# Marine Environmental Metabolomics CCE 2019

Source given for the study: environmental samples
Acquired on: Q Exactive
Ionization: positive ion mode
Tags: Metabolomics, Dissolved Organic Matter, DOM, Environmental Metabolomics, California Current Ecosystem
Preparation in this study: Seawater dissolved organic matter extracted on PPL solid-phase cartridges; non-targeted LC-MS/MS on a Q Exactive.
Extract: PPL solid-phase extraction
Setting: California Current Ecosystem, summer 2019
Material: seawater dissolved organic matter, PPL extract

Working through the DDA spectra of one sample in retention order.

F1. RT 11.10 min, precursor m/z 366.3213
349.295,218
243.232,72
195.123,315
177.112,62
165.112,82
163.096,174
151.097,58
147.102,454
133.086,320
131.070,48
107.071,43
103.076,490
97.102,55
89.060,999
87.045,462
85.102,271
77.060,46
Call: Likely formula C19H40O5 ([M+NH4]+, ion C19H44NO5+). (p = 0.99).
Peaks:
m/z 77.060 C3H9O2+
m/z 85.102 C6H13+
m/z 87.045 C4H7O2+
m/z 97.102 C7H13+
m/z 103.076 C5H11O2+
m/z 107.071 C4H11O3+
m/z 131.070 C6H11O3+
m/z 147.102 C7H15O3+
m/z 151.097 C6H15O4+
m/z 163.096 C7H15O4+
m/z 165.112 C7H17O4+
m/z 195.123 C8H19O5+ (loss of C11H25N)
m/z 349.295 C19H41O5+ (loss of NH3)

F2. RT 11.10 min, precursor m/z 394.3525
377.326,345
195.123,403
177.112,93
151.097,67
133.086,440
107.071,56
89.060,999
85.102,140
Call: Likely formula C21H44O5 ([M+NH4]+, ion C21H48NO5+). (p = 0.95).
Chance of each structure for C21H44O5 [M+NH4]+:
2-[2-[2-(2-tridecoxyethoxy)ethoxy]ethoxy]ethanol, CCCCCCCCCCCCCOCCOCCOCCOCCO 0.13
2-[2-[2-(2-tridecan-7-yloxyethoxy)ethoxy]ethoxy]ethanol, CCCCCCC(CCCCCC)OCCOCCOCCOCCO 0.06
CCCCCCCCCCCC(C)OCCOCCOCCOCCO (in silico) 0.04
none of these 0.77
Peaks:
m/z 85.102 C6H13+
m/z 107.071 C4H11O3+
m/z 151.097 C6H15O4+
m/z 195.123 C8H19O5+ (loss of C13H29N)
m/z 377.326 C21H45O5+ (loss of NH3)

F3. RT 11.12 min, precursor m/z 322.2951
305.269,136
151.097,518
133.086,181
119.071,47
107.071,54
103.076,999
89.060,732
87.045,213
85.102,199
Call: Likely formula C17H36O4 ([M+NH4]+, ion C17H40NO4+). (p = 0.94).
Peaks:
m/z 85.102 C6H13+
m/z 87.045 C4H7O2+
m/z 103.076 C5H11O2+
m/z 107.071 C4H11O3+
m/z 119.071 C5H11O3+
m/z 151.097 C6H15O4+ (loss of C11H25N)
m/z 305.269 C17H37O4+ (loss of NH3)
